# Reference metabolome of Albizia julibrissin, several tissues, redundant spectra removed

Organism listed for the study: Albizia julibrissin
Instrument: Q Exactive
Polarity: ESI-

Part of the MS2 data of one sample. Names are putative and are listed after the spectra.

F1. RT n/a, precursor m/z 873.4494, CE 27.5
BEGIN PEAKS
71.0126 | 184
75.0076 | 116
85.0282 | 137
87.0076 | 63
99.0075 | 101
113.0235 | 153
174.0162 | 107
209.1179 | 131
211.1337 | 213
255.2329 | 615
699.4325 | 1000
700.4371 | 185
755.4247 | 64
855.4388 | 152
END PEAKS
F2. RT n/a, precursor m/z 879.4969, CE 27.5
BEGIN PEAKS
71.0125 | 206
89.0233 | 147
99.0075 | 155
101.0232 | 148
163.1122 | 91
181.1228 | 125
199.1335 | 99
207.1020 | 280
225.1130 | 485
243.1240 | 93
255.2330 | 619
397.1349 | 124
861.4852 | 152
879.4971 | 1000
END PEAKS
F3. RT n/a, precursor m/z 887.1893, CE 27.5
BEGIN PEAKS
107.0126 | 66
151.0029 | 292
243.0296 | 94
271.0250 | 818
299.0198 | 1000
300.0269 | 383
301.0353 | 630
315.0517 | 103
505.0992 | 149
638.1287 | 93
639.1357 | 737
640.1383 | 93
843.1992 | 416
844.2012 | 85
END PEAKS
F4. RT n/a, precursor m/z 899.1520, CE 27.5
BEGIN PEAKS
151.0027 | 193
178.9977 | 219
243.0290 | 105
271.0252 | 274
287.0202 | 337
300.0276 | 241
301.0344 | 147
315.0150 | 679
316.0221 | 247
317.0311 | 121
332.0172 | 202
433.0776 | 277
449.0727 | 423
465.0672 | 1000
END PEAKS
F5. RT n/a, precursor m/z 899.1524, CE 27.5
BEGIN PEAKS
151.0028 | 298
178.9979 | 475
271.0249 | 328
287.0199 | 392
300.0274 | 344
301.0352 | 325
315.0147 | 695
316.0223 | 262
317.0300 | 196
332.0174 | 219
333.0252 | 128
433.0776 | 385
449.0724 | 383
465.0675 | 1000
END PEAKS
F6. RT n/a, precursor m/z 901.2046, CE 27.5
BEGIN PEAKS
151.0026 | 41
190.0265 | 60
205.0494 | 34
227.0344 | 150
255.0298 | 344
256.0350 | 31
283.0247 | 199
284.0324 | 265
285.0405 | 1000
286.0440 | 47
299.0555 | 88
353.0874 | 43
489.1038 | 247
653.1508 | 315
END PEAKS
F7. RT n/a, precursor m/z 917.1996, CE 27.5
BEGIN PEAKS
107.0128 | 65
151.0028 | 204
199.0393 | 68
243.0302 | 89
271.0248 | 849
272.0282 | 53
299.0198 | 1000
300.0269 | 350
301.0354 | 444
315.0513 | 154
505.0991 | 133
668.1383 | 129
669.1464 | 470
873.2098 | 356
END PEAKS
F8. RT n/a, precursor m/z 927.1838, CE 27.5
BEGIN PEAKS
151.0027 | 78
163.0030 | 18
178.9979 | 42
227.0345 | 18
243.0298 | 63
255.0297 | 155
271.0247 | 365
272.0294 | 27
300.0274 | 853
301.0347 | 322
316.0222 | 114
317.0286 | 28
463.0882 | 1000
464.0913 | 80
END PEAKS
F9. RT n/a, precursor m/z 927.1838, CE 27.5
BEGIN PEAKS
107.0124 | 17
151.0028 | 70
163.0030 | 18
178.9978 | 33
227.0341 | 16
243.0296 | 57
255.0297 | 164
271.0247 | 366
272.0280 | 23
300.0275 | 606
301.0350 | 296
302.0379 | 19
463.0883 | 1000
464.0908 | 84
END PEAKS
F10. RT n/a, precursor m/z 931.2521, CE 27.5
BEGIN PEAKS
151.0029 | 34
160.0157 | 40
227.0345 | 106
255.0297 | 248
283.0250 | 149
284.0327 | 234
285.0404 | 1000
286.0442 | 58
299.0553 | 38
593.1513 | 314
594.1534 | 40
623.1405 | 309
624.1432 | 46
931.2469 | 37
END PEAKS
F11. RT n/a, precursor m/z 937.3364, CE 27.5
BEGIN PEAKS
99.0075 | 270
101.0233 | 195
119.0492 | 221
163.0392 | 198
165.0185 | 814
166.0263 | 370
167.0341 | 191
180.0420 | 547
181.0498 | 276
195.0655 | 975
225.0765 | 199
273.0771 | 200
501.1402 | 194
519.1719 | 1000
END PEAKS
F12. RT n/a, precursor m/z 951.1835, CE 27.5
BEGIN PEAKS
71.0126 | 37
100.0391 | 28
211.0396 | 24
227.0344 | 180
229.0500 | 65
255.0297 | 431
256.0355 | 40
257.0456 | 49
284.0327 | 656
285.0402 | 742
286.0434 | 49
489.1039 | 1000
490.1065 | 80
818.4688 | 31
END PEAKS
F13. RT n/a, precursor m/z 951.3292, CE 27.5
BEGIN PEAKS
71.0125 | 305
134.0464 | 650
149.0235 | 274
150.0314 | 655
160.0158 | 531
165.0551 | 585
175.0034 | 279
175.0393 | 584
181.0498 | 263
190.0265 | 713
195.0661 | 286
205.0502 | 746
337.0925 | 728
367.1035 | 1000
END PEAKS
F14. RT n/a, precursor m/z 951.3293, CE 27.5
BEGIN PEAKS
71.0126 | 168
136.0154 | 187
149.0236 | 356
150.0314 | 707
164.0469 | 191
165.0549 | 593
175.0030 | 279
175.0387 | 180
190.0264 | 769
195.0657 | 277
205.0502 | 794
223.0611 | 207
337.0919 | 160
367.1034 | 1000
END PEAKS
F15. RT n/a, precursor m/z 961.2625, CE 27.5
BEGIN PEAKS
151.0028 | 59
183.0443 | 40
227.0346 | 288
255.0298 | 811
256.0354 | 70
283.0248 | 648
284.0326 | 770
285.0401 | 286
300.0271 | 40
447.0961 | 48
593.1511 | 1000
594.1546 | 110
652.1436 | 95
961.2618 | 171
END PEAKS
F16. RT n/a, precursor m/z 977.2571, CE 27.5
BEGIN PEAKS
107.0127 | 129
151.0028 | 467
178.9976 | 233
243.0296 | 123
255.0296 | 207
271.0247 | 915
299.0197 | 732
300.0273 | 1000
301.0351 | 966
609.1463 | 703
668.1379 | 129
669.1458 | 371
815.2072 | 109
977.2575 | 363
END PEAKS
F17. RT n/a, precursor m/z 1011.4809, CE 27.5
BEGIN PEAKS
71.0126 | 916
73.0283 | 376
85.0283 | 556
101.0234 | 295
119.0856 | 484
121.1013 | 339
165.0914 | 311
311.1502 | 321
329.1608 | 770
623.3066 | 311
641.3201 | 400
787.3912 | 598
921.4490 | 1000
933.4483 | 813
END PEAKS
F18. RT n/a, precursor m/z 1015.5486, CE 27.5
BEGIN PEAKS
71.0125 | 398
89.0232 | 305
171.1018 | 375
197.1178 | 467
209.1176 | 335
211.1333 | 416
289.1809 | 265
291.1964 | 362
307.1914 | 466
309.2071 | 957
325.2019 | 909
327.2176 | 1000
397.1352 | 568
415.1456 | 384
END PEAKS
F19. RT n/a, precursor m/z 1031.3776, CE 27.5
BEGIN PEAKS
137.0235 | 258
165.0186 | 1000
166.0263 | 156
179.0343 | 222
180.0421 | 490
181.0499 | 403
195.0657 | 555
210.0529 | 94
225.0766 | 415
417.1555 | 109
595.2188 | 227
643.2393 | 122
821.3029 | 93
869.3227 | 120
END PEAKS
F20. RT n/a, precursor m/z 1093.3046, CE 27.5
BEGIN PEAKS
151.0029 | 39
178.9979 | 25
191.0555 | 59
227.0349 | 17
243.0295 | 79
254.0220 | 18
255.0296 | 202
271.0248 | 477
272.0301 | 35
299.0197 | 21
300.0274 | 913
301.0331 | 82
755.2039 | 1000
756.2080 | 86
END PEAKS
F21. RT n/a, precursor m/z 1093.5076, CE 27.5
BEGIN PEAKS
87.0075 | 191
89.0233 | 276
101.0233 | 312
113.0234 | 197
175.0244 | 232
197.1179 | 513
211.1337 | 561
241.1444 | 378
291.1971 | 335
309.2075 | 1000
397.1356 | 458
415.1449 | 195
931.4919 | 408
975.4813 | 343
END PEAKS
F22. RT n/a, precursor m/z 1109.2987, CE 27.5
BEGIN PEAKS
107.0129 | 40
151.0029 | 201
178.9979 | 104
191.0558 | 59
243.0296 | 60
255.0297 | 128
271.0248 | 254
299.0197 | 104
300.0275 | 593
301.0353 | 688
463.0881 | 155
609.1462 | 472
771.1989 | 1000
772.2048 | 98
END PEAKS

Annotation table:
F1 (873.4494): Ion formula C43H69O18-; adduct and structure open.
Peak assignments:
855.4388: C43H67O17- (loss of H2O)
755.4247: C39H63O14-
699.4325: C37H63O12-
255.2329: C16H31O2-
211.1337: C12H19O3-
209.1179: C12H17O3-
174.0162: C6H6O6-•
F2 (879.4969): Likely formula C43H76O18 ([M-H]-, ion C43H75O18-).
Peak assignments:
879.4971: C43H75O18- (precursor)
861.4852: C43H73O17- (loss of H2O)
397.1349: C15H25O12-
255.2330: C16H31O2-
243.1240: C12H19O5-
225.1130: C12H17O4-
207.1020: C12H15O3-
199.1335: C11H19O3-
181.1228: C11H17O2-
163.1122: C11H15O-
F3 (887.1893): Likely formula C40H40O23 ([M-H]-, ion C40H39O23-). Likely class: Flavonoids.
Peak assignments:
843.1992: C39H39O21- (loss of CO2)
639.1357: C31H27O15-
505.0992: C23H21O13-
315.0517: C16H11O7-
301.0353: C15H9O7-
300.0269: C15H8O7-•
243.0296: C13H7O5-
F4 (899.1520): Ion formula C40H35O24-; adduct and structure open.
Peak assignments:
465.0672: C20H17O13-
449.0727: C20H17O12-
433.0776: C20H17O11-
332.0172: C15H8O9-•
317.0311: C15H9O8-
316.0221: C15H8O8-•
300.0276: C15H8O7-•
F5 (899.1524): Ion formula C40H35O24-; adduct and structure open.
Peak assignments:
465.0675: C20H17O13-
449.0724: C20H17O12-
433.0776: C20H17O11-
333.0252: C15H9O9-
332.0174: C15H8O9-•
317.0300: C15H9O8-
316.0223: C15H8O8-•
301.0352: C15H9O7-
300.0274: C15H8O7-•
F6 (901.2046): Likely formula C41H42O23 ([M-H]-, ion C41H41O23-).
Peak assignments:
653.1508: C32H29O15-
489.1038: C23H21O12-
353.0874: C16H17O9-
299.0555: C16H11O6-
285.0405: C15H9O6-
284.0324: C15H8O6-•
227.0344: C13H7O4-
F7 (917.1996): Likely formula C41H42O24 ([M-H]-, ion C41H41O24-). Likely class: Flavonoids.
Peak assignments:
873.2098: C40H41O22- (loss of CO2)
669.1464: C32H29O16-
668.1383: C32H28O16-•
505.0991: C23H21O13-
315.0513: C16H11O7-
301.0354: C15H9O7-
300.0269: C15H8O7-•
243.0302: C13H7O5-
199.0393: C12H7O3-
F8 (927.1838): Ion formula C42H39O24-; adduct and structure open. Likely class: Flavonoids.
Peak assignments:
463.0882: C21H19O12-
316.0222: C15H8O8-•
301.0347: C15H9O7-
300.0274: C15H8O7-•
243.0298: C13H7O5-
F9 (927.1838): Ion formula C42H39O24-; adduct and structure open. Likely class: Flavonoids.
Peak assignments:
463.0883: C21H19O12-
301.0350: C15H9O7-
300.0275: C15H8O7-•
243.0296: C13H7O5-
F10 (931.2521): Likely formula C43H48O23 ([M-H]-, ion C43H47O23-).
Peak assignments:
931.2469: C43H47O23- (precursor)
623.1405: C31H27O14-
593.1513: C27H29O15-
285.0404: C15H9O6-
284.0327: C15H8O6-•
227.0345: C13H7O4-
F11 (937.3364): Not annotated.
F12 (951.1835): Ion formula C44H39O24-; adduct and structure open. Likely class: Flavonoids.
Peak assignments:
489.1039: C23H21O12-
285.0402: C15H9O6-
284.0327: C15H8O6-•
257.0456: C14H9O5-
229.0500: C13H9O4-
227.0344: C13H7O4-
Structure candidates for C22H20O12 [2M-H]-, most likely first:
O=C(O)CC1OC(Oc2c(-c3ccc(O)cc3)oc3cc(O)cc(O)c3c2=O)C(O)C(O)C1O: 10%
something else: 90%
F13 (951.3292): Likely formula C48H56O20 ([M-H]-, ion C48H55O20-).
Peak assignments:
367.1035: C17H19O9-
337.0925: C16H17O8-
205.0502: C11H9O4-
195.0661: C10H11O4-
190.0265: C10H6O4-•
175.0393: C10H7O3-
165.0551: C9H9O3-
150.0314: C8H6O3-•
F14 (951.3293): Likely formula C48H56O20 ([M-H]-, ion C48H55O20-). Likely class: Lignan glycosides.
Peak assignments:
367.1034: C17H19O9-
223.0611: C11H11O5-
205.0502: C11H9O4-
195.0657: C10H11O4-
190.0264: C10H6O4-•
165.0549: C9H9O3-
150.0314: C8H6O3-•
149.0236: C8H5O3-
F15 (961.2625): Likely formula C44H50O24 ([M-H]-, ion C44H49O24-).
Peak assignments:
961.2618: C44H49O24- (precursor)
593.1511: C27H29O15-
285.0401: C15H9O6-
284.0326: C15H8O6-•
227.0346: C13H7O4-
F16 (977.2571): Likely formula C44H50O25 ([M-H]-, ion C44H49O25-).
Peak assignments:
977.2575: C44H49O25- (precursor)
815.2072: C38H39O20-
669.1458: C32H29O16-
668.1379: C32H28O16-•
609.1463: C27H29O16-
301.0351: C15H9O7-
300.0273: C15H8O7-•
243.0296: C13H7O5-
F17 (1011.4809): Ion formula C50H75O21-; adduct and structure open.
Peak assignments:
933.4483: C48H69O18- (loss of C2H6O3)
921.4490: C47H69O18- (loss of C3H6O3)
787.3912: C42H59O14-
641.3201: C32H49O13-
623.3066: C32H47O12-
329.1608: C16H25O7-
311.1502: C16H23O6-
165.0914: C10H13O2-
F18 (1015.5486): Not annotated.
F19 (1031.3776): Likely formula C50H64O23 ([M-H]-, ion C50H63O23-). Likely class: Lignan glycosides.
Peak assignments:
869.3227: C44H53O18-
821.3029: C43H49O16-
643.2393: C33H39O13-
595.2188: C32H35O11-
417.1555: C22H25O8-
225.0766: C11H13O5-
195.0657: C10H11O4-
181.0499: C9H9O4-
180.0421: C9H8O4-•
179.0343: C9H7O4-
166.0263: C8H6O4-•
165.0186: C8H5O4-
137.0235: C7H5O3-
F20 (1093.3046): Likely formula C49H58O28 ([M-H]-, ion C49H57O28-).
Peak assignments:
755.2039: C33H39O20-
300.0274: C15H8O7-•
243.0295: C13H7O5-
191.0555: C7H11O6-
F21 (1093.5076): Ion formula C51H81O25-; adduct and structure open.
Peak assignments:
975.4813: C47H75O21-
931.4919: C46H75O19-
415.1449: C15H27O13-
397.1356: C15H25O12-
309.2075: C18H29O4-
291.1971: C18H27O3-
241.1444: C13H21O4-
211.1337: C12H19O3-
197.1179: C11H17O3-
175.0244: C6H7O6-
F22 (1109.2987): Likely formula C49H58O29 ([M-H]-, ion C49H57O29-). Likely class: Flavonoids.
Peak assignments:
771.1989: C33H39O21-
463.0881: C21H19O12-
301.0353: C15H9O7-
300.0275: C15H8O7-•
243.0296: C13H7O5-
191.0558: C7H11O6-
